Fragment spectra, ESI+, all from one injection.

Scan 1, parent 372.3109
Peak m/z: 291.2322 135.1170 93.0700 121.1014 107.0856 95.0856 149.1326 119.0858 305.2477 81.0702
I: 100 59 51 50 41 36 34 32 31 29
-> C21H42NO4+; most likely C21H38O4 as [M+NH4]+. No structure assigned. Likely class: Fatty Acyls. Retention time: 656 s.
Peak formulas, by exact mass: 305.2477 C20H33O2+ loss of CH9NO2; 291.2322 C19H31O2+ loss of C2H11NO2; 149.1326 C11H17+; 135.1170 C10H15+; 121.1014 C9H13+; 119.0858 C9H11+; 107.0856 C8H11+; 95.0856 C7H11+; 93.0700 C7H9+; 81.0702 C6H9+

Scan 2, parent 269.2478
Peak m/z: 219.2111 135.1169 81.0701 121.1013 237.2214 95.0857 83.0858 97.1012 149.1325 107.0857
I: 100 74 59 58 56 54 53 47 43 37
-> Ion formula C17H33O2+; adduct and structure open. Likely class: Fatty Acyls. Retention time: 693 s.
Peak formulas, by exact mass: 237.2214 C16H29O+ loss of CH4O; 219.2111 C16H27+ loss of CH6O2; 135.1169 C10H15+ loss of C7H18O2; 121.1013 C9H13+ loss of C8H20O2; 107.0857 C8H11+ loss of C9H22O2; 97.1012 C7H13+ loss of C10H20O2; 95.0857 C7H11+ loss of C10H22O2; 83.0858 C6H11+ loss of C11H22O2; 81.0701 C6H9+ loss of C11H24O2
Possible structures for C17H34O3 [M+H-H2O]+ (probability): methyl 7-hydroxyhexadecanoate, CCCCCCCCCC(O)CCCCCC(=O)OC 0.07; methyl 10-hydroxyhexadecanoate, CCCCCCC(O)CCCCCCCCC(=O)OC 0.07; methyl 8-hydroxyhexadecanoate, CCCCCCCCC(O)CCCCCCC(=O)OC 0.06; methyl 6-hydroxyhexadecanoate, CCCCCCCCCCC(O)CCCCC(=O)OC 0.05; methyl 9-hydroxyhexadecanoate, CCCCCCCC(O)CCCCCCCC(=O)OC 0.03; something else 0.72

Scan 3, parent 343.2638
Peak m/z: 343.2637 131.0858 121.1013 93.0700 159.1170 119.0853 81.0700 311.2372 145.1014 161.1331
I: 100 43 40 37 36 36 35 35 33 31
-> Ion formula C23H35O2+; adduct and structure open. Likely class: Fatty Acyls. Retention time: 678 s.
Peak formulas, by exact mass: 343.2637 C23H35O2+ precursor; 311.2372 C22H31O+ loss of CH4O; 161.1331 C12H17+ loss of C11H18O2; 159.1170 C12H15+ loss of C11H20O2; 145.1014 C11H13+ loss of C12H22O2; 131.0858 C10H11+; 121.1013 C9H13+; 119.0853 C9H11+; 93.0700 C7H9+; 81.0700 C6H9+

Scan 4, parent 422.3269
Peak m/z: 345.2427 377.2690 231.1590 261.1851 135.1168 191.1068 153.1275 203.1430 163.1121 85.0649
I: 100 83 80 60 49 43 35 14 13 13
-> Tentative composition C25H44NO4+. Retention time: 681 s.
Peak formulas, by exact mass: 377.2690 C23H37O4+ loss of C2H7N; 345.2427 C22H33O3+ loss of C3H11NO; 261.1851 C17H25O2+ loss of C8H19NO2; 231.1590 C12H23O4+ loss of C13H21N; 203.1430 C14H19O+; 191.1068 C12H15O2+; 163.1121 C11H15O+; 153.1275 C10H17O+; 135.1168 C10H15+; 85.0649 C5H9O+

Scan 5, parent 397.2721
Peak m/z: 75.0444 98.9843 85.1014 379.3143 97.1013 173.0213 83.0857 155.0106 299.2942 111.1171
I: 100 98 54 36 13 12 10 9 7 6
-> [M+H]+ of LPA O-16:0, C19H41O6P. Retention time: 781 s.
Peak formulas, by exact mass: 299.2942 C19H39O2+ loss of H3PO4; 173.0213 C3H10O6P+; 155.0106 C3H8O5P+; 111.1171 C8H15+; 98.9843 H4O4P+; 97.1013 C7H13+; 85.1014 C6H13+; 83.0857 C6H11+; 75.0444 C3H7O2+

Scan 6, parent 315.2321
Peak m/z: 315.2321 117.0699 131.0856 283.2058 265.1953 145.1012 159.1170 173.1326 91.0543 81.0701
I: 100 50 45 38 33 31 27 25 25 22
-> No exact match. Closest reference: FA 20:5;O ([M+H-H2O]+ 301.2162), shifted by +14.0157 (+CH2). Ion formula C21H31O2+. Probably one more CH2 (methylated form or homolog); the site is not known. The formula is firmer than the structure. Retention time: 662 s.
Peak formulas, by exact mass: 315.2321 C21H31O2+ precursor; 283.2058 C20H27O+ loss of CH4O; 265.1953 C20H25+ loss of CH6O2; 173.1326 C13H17+ loss of C8H14O2; 159.1170 C12H15+ loss of C9H16O2; 145.1012 C11H13+ loss of C10H18O2; 131.0856 C10H11+ loss of C11H20O2; 117.0699 C9H9+ loss of C12H22O2; 91.0543 C7H7+; 81.0701 C6H9+

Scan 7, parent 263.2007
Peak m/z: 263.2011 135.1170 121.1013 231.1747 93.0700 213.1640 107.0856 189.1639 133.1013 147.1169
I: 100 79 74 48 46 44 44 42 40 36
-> Ion formula C17H27O2+; adduct and structure open. Retention time: 653 s.
Peak formulas, by exact mass: 263.2011 C17H27O2+ precursor; 231.1747 C16H23O+ loss of CH4O; 213.1640 C16H21+ loss of CH6O2; 189.1639 C14H21+ loss of C3H6O2; 147.1169 C11H15+ loss of C6H12O2; 135.1170 C10H15+ loss of C7H12O2; 133.1013 C10H13+ loss of C7H14O2; 121.1013 C9H13+ loss of C8H14O2; 107.0856 C8H11+ loss of C9H16O2; 93.0700 C7H9+ loss of C10H18O2

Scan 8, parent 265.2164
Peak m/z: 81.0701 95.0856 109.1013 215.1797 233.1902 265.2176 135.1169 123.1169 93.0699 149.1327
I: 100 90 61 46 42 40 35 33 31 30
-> Ion formula C17H29O2+; adduct and structure open. Likely class: Fatty Acyls. Retention time: 663 s.
Peak formulas, by exact mass: 265.2176 C17H29O2+ precursor; 233.1902 C16H25O+ loss of CH4O; 215.1797 C16H23+ loss of CH6O2; 149.1327 C11H17+ loss of C6H12O2; 135.1169 C10H15+ loss of C7H14O2; 123.1169 C9H15+ loss of C8H14O2; 109.1013 C8H13+ loss of C9H16O2; 95.0856 C7H11+ loss of C10H18O2; 93.0699 C7H9+ loss of C10H20O2; 81.0701 C6H9+ loss of C11H20O2

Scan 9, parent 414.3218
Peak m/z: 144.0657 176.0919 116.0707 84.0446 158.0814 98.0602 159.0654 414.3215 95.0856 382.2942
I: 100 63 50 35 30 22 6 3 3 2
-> C23H44NO5+; most likely C23H43NO5 as [M+H]+. No structure assigned. Likely class: Carboxylic acids and derivatives. Retention time: 669 s.
Peak formulas, by exact mass: 414.3215 C23H44NO5+ precursor; 176.0919 C7H14NO4+; 159.0654 C7H11O4+; 158.0814 C7H12NO3+; 144.0657 C6H10NO3+; 116.0707 C5H10NO2+; 98.0602 C5H8NO+; 84.0446 C4H6NO+
Possible structures for C23H43NO5 [M+H]+ (probability): dimethyl 2-(hexadecanoylamino)pentanedioate, CCCCCCCCCCCCCCCC(=O)NC(CCC(=O)OC)C(=O)OC 0.30; something else 0.70

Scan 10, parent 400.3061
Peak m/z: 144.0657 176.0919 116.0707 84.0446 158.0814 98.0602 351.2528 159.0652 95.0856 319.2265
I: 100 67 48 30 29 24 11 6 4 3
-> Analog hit: aminoadipic acid-C15:0 | CCCCCCCCCCCCCCC(=O)NC(CCCC(=O)O)C(=O)O | [M+H]+ | delta +14.0157 | +CH2. Likely C22H41NO5, observed as [M+H]+. The scaffold is a hypothesis. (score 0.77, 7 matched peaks). Retention time: 660 s.
Peak formulas, by exact mass: 176.0919 C7H14NO4+; 158.0814 C7H12NO3+; 144.0657 C6H10NO3+; 116.0707 C5H10NO2+; 98.0602 C5H8NO+; 95.0856 C7H11+

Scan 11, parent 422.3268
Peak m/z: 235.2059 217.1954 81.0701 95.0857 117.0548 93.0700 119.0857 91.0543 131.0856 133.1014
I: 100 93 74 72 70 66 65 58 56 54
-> Ion formula C25H44NO4+; adduct and structure open. Retention time: 661 s.
Peak formulas, by exact mass: 235.2059 C16H27O+ loss of C9H17NO3; 217.1954 C16H25+; 133.1014 C10H13+; 131.0856 C10H11+; 119.0857 C9H11+; 117.0548 C5H9O3+; 95.0857 C7H11+; 93.0700 C7H9+; 91.0543 C7H7+; 81.0701 C6H9+

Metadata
Source given for the study: Ocean Environmental Samples
Mass spectrometer: Q Exactive
Method: Q Exactive
Dataset: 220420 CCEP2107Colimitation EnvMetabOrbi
